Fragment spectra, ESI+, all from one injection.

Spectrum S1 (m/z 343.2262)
67.055 177 = C5H7+
79.055 129 = C6H7+
81.070 261 = C6H9+
93.070 317 = C7H9+
95.086 405 = C7H11+
105.070 268 = C8H9+
107.086 213 = C8H11+
109.101 210 = C8H13+
119.086 196 = C9H11+
121.101 460 = C9H13+
129.070 115 = C10H9+
131.085 202 = C10H11+
133.101 184 = C10H13+
143.085 140 = C11H11+
145.101 170 = C11H13+ loss of C11H18O3
147.117 148 = C11H15+ loss of C11H16O3
155.085 260 = C12H11+ loss of C10H20O3
157.101 320 = C12H13+ loss of C10H18O3
159.117 220 = C12H15+ loss of C10H16O3
161.132 120 = C12H17+ loss of C10H14O3
169.101 126 = C13H13+ loss of C9H18O3
171.117 184 = C13H15+ loss of C9H16O3
173.132 162 = C13H17+ loss of C9H14O3
183.117 166 = C14H15+ loss of C8H16O3
279.210 261 = C21H27+ loss of CH2O2 + H2O
297.221 132 = C21H29O+ loss of CH2O2
325.216 619 = C22H29O2+ loss of H2O
343.226 999 = C22H31O3+ precursor
Ion formula C22H31O3+; adduct and structure open. CE 27.5.

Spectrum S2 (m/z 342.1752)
57.034 67 = C3H5O+
71.086 41 = C5H11+
81.070 111 = C6H9+
85.029 125 = C4H5O2+
99.081 184 = C6H11O+
109.065 155 = C7H9O+
117.091 999 = C6H13O2+
127.075 406 = C7H11O2+
163.096 326 = C7H15O4+ loss of C6H13NO5
180.037 40
Ion C13H28NO9+, likely [M+NH4]+ of C13H24O9; structure open. Class: Fatty Acyls. CE 27.5.

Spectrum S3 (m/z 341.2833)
67.055 200 = C5H7+
71.050 298 = C4H7O+
79.055 194 = C6H7+
81.070 999 = C6H9+
91.055 186 = C7H7+
93.070 833 = C7H9+
95.086 782 = C7H11+
105.070 455 = C8H9+
107.086 714 = C8H11+
109.101 441 = C8H13+
111.080 194 = C7H11O+
119.086 854 = C9H11+
121.101 554 = C9H13+
123.117 203 = C9H15+
133.101 285 = C10H13+
135.117 357 = C10H15+
145.101 228 = C11H13+ loss of C13H24O
147.116 245 = C11H15+ loss of C13H22O
149.132 527 = C11H17+ loss of C13H20O
159.117 423 = C12H15+ loss of C12H22O
161.132 248 = C12H17+ loss of C12H20O
163.148 380 = C12H19+ loss of C12H18O
173.132 306 = C13H17+ loss of C11H20O
187.148 276 = C14H19+ loss of C10H18O
191.179 384 = C14H23+ loss of C10H14O
283.242 496 = C21H31+ loss of C3H6O
323.273 477 = C24H35+ loss of H2O
341.283 951 = C24H37O+ precursor
Ion formula C24H37O+; adduct and structure open. CE 27.5.

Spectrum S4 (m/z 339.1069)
69.034 55 = C4H5O+
81.034 103 = C5H5O+
85.029 40 = C4H5O2+
89.039 44 = C7H5+
109.029 38
117.034 178 = C8H5O+
119.049 54 = C8H7O+
145.028 493 = C9H5O2+ loss of C7H14O6
147.044 222 = C9H7O2+ loss of C7H12O6
149.059 58 = C9H9O2+ loss of C7H10O6
177.054 999 = C10H9O3+ loss of C6H10O5
178.058 34
321.097 147 = C16H17O7+ loss of H2O
339.107 59 = C16H19O8+ precursor
Ion formula C16H19O8+; adduct and structure open. Class: Cinnamic acids and derivatives. CE 27.5.

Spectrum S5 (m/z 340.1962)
55.055 161 = C4H7+
69.034 90 = C4H5O+
83.086 536 = C6H11+
85.029 75 = C4H5O2+
97.102 398 = C7H13+
107.086 35
125.096 248 = C8H13O+
137.060 45 = C8H9O2+
143.107 999 = C8H15O2+ loss of C6H15NO6
145.028 56 = C9H5O2+ loss of C5H25NO6
146.032 59
161.117 311 = C8H17O3+ loss of C6H13NO5
177.054 105 = C10H9O3+ loss of C4H21NO5
178.058 140
178.085 35
322.099 43
Ion C14H30NO8+, likely [M+NH4]+ of C14H26O8; structure open. Class: Fatty Acyls. CE 27.5.

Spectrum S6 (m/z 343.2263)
67.055 201 = C5H7+
71.050 146
79.055 158 = C6H7+
81.070 266 = C6H9+
91.055 249 = C7H7+
93.070 521 = C7H9+
95.050 383 = C6H7O+
95.086 619 = C7H11+
97.065 149 = C6H9O+
105.070 585 = C8H9+
107.086 384 = C8H11+
117.070 230 = C9H9+
119.086 305 = C9H11+
121.065 140 = C8H9O+
121.101 179 = C9H13+
123.081 187 = C8H11O+
133.101 147 = C10H13+
135.080 168 = C9H11O+
145.101 574 = C11H13+ loss of C11H18O3
147.080 123 = C10H11O+ loss of C12H20O2
151.075 298 = C9H11O2+ loss of C13H20O
157.101 121 = C12H13+ loss of C10H18O3
159.117 141 = C12H15+ loss of C10H16O3
163.112 457 = C11H15O+ loss of C11H16O2
165.091 134 = C10H13O2+ loss of C12H18O
221.153 216
325.216 140 = C22H29O2+ loss of H2O
343.226 999 = C22H31O3+ precursor
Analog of Tibolone (C#CC1(O)CCC2C3C(C)CC4=C(CCC(=O)C4)C3CCC21C); mass difference +30.0106, +CH2O. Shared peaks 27, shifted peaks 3. So [M+H]+ of C22H30O3. The link is tentative. CE 27.5.

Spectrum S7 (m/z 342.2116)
59.050 112 = C3H7O+
69.034 35
85.029 111 = C4H5O2+
86.097 31
87.081 87 = C5H11O+
89.060 297 = C4H9O2+
97.028 33
107.071 999 = C4H11O3+
145.049 47 = C6H9O4+ loss of C8H23NO4
163.133 109 = C8H19O3+ loss of C6H13NO5
177.055 56 = C10H9O3+ loss of C4H23NO5
269.122 32
Ion C14H32NO8+, likely [M+NH4]+ of C14H28O8; structure open. CE 27.5.

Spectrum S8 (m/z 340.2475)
55.055 200 = C4H7+
67.055 514 = C5H7+
69.070 146 = C5H9+
69.991 160
79.055 255 = C6H7+
81.070 580 = C6H9+
83.050 348 = C5H7O+
83.086 109 = C6H11+
91.055 378 = C7H7+
93.070 310 = C7H9+
95.086 207 = C7H11+
105.070 492 = C8H9+
107.086 460 = C8H11+
109.101 576 = C8H13+
119.086 127 = C9H11+
121.065 97 = C8H9O+
121.102 164 = C9H13+
123.117 147 = C9H15+
133.101 911 = C10H13+
147.116 99 = C11H15+ loss of C8H19NO4
151.112 999 = C10H15O+ loss of C9H19NO3
177.091 101 = C11H13O2+ loss of C8H21NO2
179.107 99 = C11H15O2+ loss of C8H19NO2
183.138 361 = C11H19O2+ loss of C8H15NO2
273.184 155 = C18H25O2+ loss of CH9NO2
284.172 236
291.195 125 = C18H27O3+ loss of CH7NO
305.212 197 = C19H29O3+ loss of H2O + NH3
Ion C19H34NO4+, likely [M+NH4]+ of C19H30O4; structure open. CE 27.5.

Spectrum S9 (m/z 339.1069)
69.034 59 = C4H5O+
81.034 196 = C5H5O+
81.070 32
85.029 58 = C4H5O2+
89.039 59 = C7H5+
109.029 76 = C6H5O2+
117.034 206 = C8H5O+
145.028 529 = C9H5O2+ loss of C7H14O6
149.060 78 = C9H9O2+ loss of C7H10O6
177.054 999 = C10H9O3+ loss of C6H10O5
178.058 38
195.065 36
321.096 279 = C16H17O7+ loss of H2O
339.108 44 = C16H19O8+ precursor
Ion formula C16H19O8+; adduct and structure open. Class: Cinnamic acids and derivatives. CE 27.5.

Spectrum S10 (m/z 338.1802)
55.055 35
67.055 48 = C5H7+
69.071 226 = C5H9+
81.034 42 = C5H5O+
81.070 163 = C6H9+
85.029 160 = C4H5O2+
91.055 79 = C7H7+
95.086 568 = C7H11+
97.065 154 = C6H9O+
99.044 43 = C5H7O2+
99.081 67 = C6H11O+
113.060 33
113.096 92 = C7H13O+
115.075 458 = C6H11O2+
117.034 33
119.049 199 = C8H7O+
122.060 33
123.080 260 = C8H11O+
136.076 67
141.054 76 = C7H9O3+ loss of C7H19NO5
141.091 620 = C8H13O2+ loss of C6H15NO6
145.028 123 = C9H5O2+ loss of C5H23NO6
147.044 999 = C9H7O2+ loss of C5H21NO6
159.101 813 = C8H15O3+ loss of C6H13NO5
164.071 80 = C9H10NO2+ loss of C5H18O6
176.070 106 = C10H10NO2+ loss of C4H18O6
177.054 239 = C10H9O3+ loss of C4H19NO5
182.081 55 = C9H12NO3+ loss of C5H16O5
Ion C14H28NO8+, likely [M+NH4]+ of C14H24O8; structure open. CE 27.5.

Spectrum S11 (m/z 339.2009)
67.055 87 = C5H7+
71.050 242 = C4H7O+
81.034 36
81.071 244 = C6H9+
85.029 47 = C4H5O2+
85.065 59 = C5H9O+
91.055 85 = C7H7+
95.086 31
117.034 45 = C8H5O+
119.049 226 = C8H7O+
123.117 69 = C9H15+
141.127 361 = C9H17O+ loss of C6H14O7
145.028 116 = C9H5O2+ loss of C6H26O6
147.044 999 = C9H7O2+ loss of C6H24O6
148.047 53
159.138 242 = C9H19O2+ loss of C6H12O6
164.071 42
177.055 243 = C10H9O3+ loss of C5H22O5
177.148 136 = C9H21O3+ loss of C6H10O5
182.081 31
210.022 112
238.053 157
321.098 31
Ion C15H31O8+, likely [M+H]+ of C15H30O8; structure open. Class: Fatty Acyls. CE 27.5.

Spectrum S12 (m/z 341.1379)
81.070 73 = C6H9+
137.060 999 = C8H9O2+
174.067 72
175.075 188 = C11H11O2+ loss of C9H10O3
177.055 78 = C10H9O3+ loss of C10H12O2
187.075 351 = C12H11O2+ loss of C8H10O3
189.091 95 = C12H13O2+ loss of C8H8O3
203.085 109 = C16H11+ loss of C4H10O5
211.075 170 = C14H11O2+ loss of C6H10O3
217.085 133 = C13H13O3+ loss of C7H8O2
219.081 90 = C16H11O+ loss of C4H10O4
227.070 203 = C14H11O3+ loss of C6H10O2
231.080 148 = C17H11O+ loss of C3H10O4
239.070 120 = C15H11O3+ loss of C5H10O2
240.077 107 = C15H12O3+•
248.083 183 = C17H12O2+•
255.064 154 = C15H11O4+ loss of C5H10O
256.073 82
263.106 181 = C18H15O2+ loss of C2H6O3
270.088 412 = C16H14O4+•
271.096 407 = C16H15O4+ loss of C4H6O
276.078 114 = C18H12O3+•
279.101 102 = C18H15O3+ loss of C2H6O2
283.096 99 = C17H15O4+ loss of C3H6O
291.101 563 = C19H15O3+ loss of CH6O2
311.127 139 = C19H19O4+ loss of CH2O
323.127 495 = C20H19O4+ loss of H2O
341.138 274 = C20H21O5+ precursor
Ion formula C20H21O5+; adduct and structure open. CE 27.5.

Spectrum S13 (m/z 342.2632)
55.055 310 = C4H7+
67.055 799 = C5H7+
69.071 607 = C5H9+
79.055 545 = C6H7+
81.070 999 = C6H9+
91.055 504 = C7H7+
93.070 775 = C7H9+
95.050 246 = C6H7O+
95.086 653 = C7H11+
97.065 243 = C6H9O+
105.070 548 = C8H9+
107.086 465 = C8H11+
109.101 312 = C8H13+
117.070 187 = C9H9+
119.086 523 = C9H11+
121.101 592 = C9H13+
131.086 316 = C10H11+
133.101 556 = C10H13+
135.117 374 = C10H15+
145.101 339 = C11H13+ loss of C8H23NO4
147.117 288 = C11H15+ loss of C8H21NO4
155.085 184 = C12H11+ loss of C7H25NO4
157.101 310 = C12H13+ loss of C7H23NO4
159.117 319 = C12H15+ loss of C7H21NO4
173.132 231 = C13H17+ loss of C6H19NO4
181.122 283 = C11H17O2+ loss of C8H19NO2
275.200 539 = C18H27O2+ loss of CH9NO2
325.216 471
Ion C19H36NO4+, likely [M+NH4]+ of C19H32O4; structure open. CE 27.5.

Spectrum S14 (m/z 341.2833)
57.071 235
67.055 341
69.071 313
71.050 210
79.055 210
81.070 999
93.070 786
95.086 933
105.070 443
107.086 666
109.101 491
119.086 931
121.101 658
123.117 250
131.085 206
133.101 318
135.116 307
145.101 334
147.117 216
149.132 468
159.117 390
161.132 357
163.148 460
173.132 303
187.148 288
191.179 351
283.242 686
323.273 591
Unknown. CE 27.5.

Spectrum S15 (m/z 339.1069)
81.034 40
91.055 96 = C7H7+
117.034 78 = C8H5O+
119.049 255 = C8H7O+
145.028 212 = C9H5O2+ loss of C7H14O6
147.044 999 = C9H7O2+ loss of C7H12O6
148.047 32
177.054 454
321.097 72
Level 3: related to the [M+H]+ ion of 1-Caffeoylquinic acid, O=C(C=Cc1ccc(O)c(O)c1)OC1(C(=O)O)CC(O)C(O)C(O)C1, with -O (-15.9949 Da). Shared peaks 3, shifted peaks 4. Ion C16H19O8+, neutral C16H18O8. Likely change: one oxygen fewer (a deoxy form). The scaffold is a hypothesis. CE 27.5.

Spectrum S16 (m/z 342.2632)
55.055 293 = C4H7+
67.055 813 = C5H7+
69.071 586 = C5H9+
79.055 516 = C6H7+
81.070 999 = C6H9+
91.055 400 = C7H7+
93.070 662 = C7H9+
95.049 236 = C6H7O+
95.086 653 = C7H11+
97.065 196 = C6H9O+
105.070 472 = C8H9+
107.086 504 = C8H11+
109.101 261 = C8H13+
119.086 488 = C9H11+
121.101 301 = C9H13+
131.085 317 = C10H11+
133.101 423 = C10H13+
135.117 543 = C10H15+
145.101 294 = C11H13+ loss of C8H23NO4
147.117 268 = C11H15+ loss of C8H21NO4
149.132 256 = C11H17+ loss of C8H19NO4
150.969 178
159.116 238 = C12H15+ loss of C7H21NO4
173.984 278
181.122 407 = C11H17O2+ loss of C8H19NO2
195.137 281
213.147 201
275.200 360 = C18H27O2+ loss of CH9NO2
Ion C19H36NO4+, likely [M+NH4]+ of C19H32O4; structure open. CE 27.5.

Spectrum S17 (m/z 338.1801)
55.055 36
57.034 45 = C3H5O+
67.055 56 = C5H7+
69.071 188 = C5H9+
73.065 36
81.071 221 = C6H9+
85.029 253 = C4H5O2+
91.055 44 = C7H7+
95.086 965 = C7H11+
97.065 84 = C6H9O+
99.044 66 = C5H7O2+
99.081 67 = C6H11O+
113.096 195 = C7H13O+
115.075 270 = C6H11O2+
117.034 39
119.049 96 = C8H7O+
123.081 458 = C8H11O+
136.076 43
141.091 999 = C8H13O2+ loss of C6H15NO6
142.094 35
145.028 107 = C9H5O2+ loss of C5H23NO6
147.044 461 = C9H7O2+ loss of C5H21NO6
159.101 837 = C8H15O3+ loss of C6H13NO5
164.070 65
176.070 55 = C10H10NO2+ loss of C4H18O6
177.054 225 = C10H9O3+ loss of C4H19NO5
182.081 56 = C9H12NO3+ loss of C5H16O5
Ion C14H28NO8+, likely [M+NH4]+ of C14H24O8; structure open. CE 27.5.

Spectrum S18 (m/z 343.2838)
55.055 206 = C4H7+
67.055 188 = C5H7+
69.071 999 = C5H9+
79.055 157 = C6H7+
81.070 792 = C6H9+
83.086 156 = C6H11+
85.029 112
85.065 190 = C5H9O+
93.070 291 = C7H9+
95.086 534 = C7H11+
97.065 120 = C6H9O+
99.081 134 = C6H11O+
105.070 167 = C8H9+
107.086 288 = C8H11+
109.101 346 = C8H13+
111.081 139 = C7H11O+
111.117 284 = C8H15+
119.086 136 = C9H11+
121.101 207 = C9H13+
123.117 367 = C9H15+
135.117 150 = C10H15+
139.112 219 = C9H15O+
153.127 115 = C10H17O+ loss of C10H22O3
163.112 157
289.251 112
295.263 183
307.262 321 = C20H35O2+ loss of 2 H2O
325.275 105
Level 3: related to FA 18:1;O2, with +C2H4 (+28.0313 Da). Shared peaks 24, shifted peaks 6. Formula C20H38O4, [M+H]+. Suggests C2H4 more (chain two carbons longer, or two methyls). Treat the relationship as a lead only. CE 27.5.

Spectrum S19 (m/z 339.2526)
55.055 371 = C4H7+
69.034 46 = C4H5O+
69.071 145 = C5H9+
81.034 43 = C5H5O+
81.071 183 = C6H9+
93.070 67 = C7H9+
95.086 243 = C7H11+
97.102 999 = C7H13+
105.070 64 = C8H9+
107.086 74 = C8H11+
109.101 88 = C8H13+
117.034 96 = C8H5O+
119.086 56 = C9H11+
121.101 49 = C9H13+
123.117 46 = C9H15+
125.096 202 = C8H13O+
133.101 45 = C10H13+
135.117 53 = C10H15+
143.107 423 = C8H15O2+ loss of C12H20O2
145.028 234
151.148 47 = C11H19+ loss of C9H16O4
171.102 45 = C9H15O3+ loss of C11H20O
177.055 462
189.112 126 = C9H17O4+ loss of C11H18
303.232 102 = C20H31O2+ loss of 2 H2O
321.097 51
321.242 267 = C20H33O3+ loss of H2O
339.253 87 = C20H35O4+ precursor
Ion formula C20H35O4+; adduct and structure open. CE 27.5.

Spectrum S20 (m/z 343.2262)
67.055 249 = C5H7+
81.070 315 = C6H9+
91.055 176 = C7H7+
93.070 370 = C7H9+
95.086 539 = C7H11+
105.070 363 = C8H9+
107.086 323 = C8H11+
109.101 397 = C8H13+
119.086 320 = C9H11+
121.101 485 = C9H13+
129.070 196 = C10H9+
131.085 307 = C10H11+
133.101 261 = C10H13+
135.117 170 = C10H15+
143.086 199 = C11H11+
145.101 220 = C11H13+ loss of C11H18O3
147.116 237 = C11H15+ loss of C11H16O3
155.085 379 = C12H11+ loss of C10H20O3
157.101 389 = C12H13+ loss of C10H18O3
159.117 268 = C12H15+ loss of C10H16O3
169.101 191 = C13H13+ loss of C9H18O3
171.117 258 = C13H15+ loss of C9H16O3
173.133 235 = C13H17+ loss of C9H14O3
183.117 184 = C14H15+ loss of C8H16O3
279.210 303 = C21H27+ loss of CH2O2 + H2O
297.221 163 = C21H29O+ loss of CH2O2
325.216 910 = C22H29O2+ loss of H2O
343.226 999 = C22H31O3+ precursor
Ion formula C22H31O3+; adduct and structure open. CE 27.5.

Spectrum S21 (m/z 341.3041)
55.055 490 = C4H7+
57.071 582 = C4H9+
67.055 202 = C5H7+
69.071 999 = C5H9+
71.086 461 = C5H11+
81.070 543 = C6H9+
83.086 754 = C6H11+
85.102 255 = C6H13+
93.070 206 = C7H9+
95.086 539 = C7H11+
97.065 133 = C6H9O+
97.101 554 = C7H13+
105.070 120 = C8H9+
107.086 227 = C8H11+
109.101 313 = C8H13+
111.117 333 = C8H15+
115.075 126 = C6H11O2+
119.086 126 = C9H11+
121.101 139 = C9H13+
123.117 155 = C9H15+
125.133 157 = C9H17+
133.100 117
135.116 154 = C10H15+
147.117 140 = C11H15+ loss of C10H26O3
149.132 117 = C11H17+ loss of C10H24O3
161.132 158 = C12H17+ loss of C9H24O3
165.127 137 = C11H17O+ loss of C10H24O2
179.143 198 = C12H19O+ loss of C9H22O2
Ion formula C21H41O3+; adduct and structure open. CE 27.5.

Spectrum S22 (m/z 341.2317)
55.055 112 = C4H7+
67.055 183 = C5H7+
69.034 58 = C4H5O+
69.070 68 = C5H9+
71.086 128 = C5H11+
79.055 132 = C6H7+
81.071 240 = C6H9+
91.055 121 = C7H7+
93.070 269 = C7H9+
95.050 76 = C6H7O+
95.086 174 = C7H11+
97.029 159 = C5H5O2+
97.065 64 = C6H9O+
99.081 87 = C6H11O+
105.070 113 = C8H9+
107.086 84 = C8H11+
109.065 86 = C7H9O+
109.101 64 = C8H13+
111.044 151 = C6H7O2+
119.086 78 = C9H11+
121.065 136 = C8H9O+
121.101 144 = C9H13+
123.081 58 = C8H11O+
131.086 193 = C10H11+
149.096 173 = C10H13O+ loss of C9H20O4
165.127 94 = C11H17O+ loss of C8H16O4
181.122 999 = C11H17O2+ loss of C8H16O3
305.211 139 = C19H29O3+ loss of 2 H2O
Ion C19H33O5+, likely [M+H]+ of C19H32O5; structure open. CE 27.5.
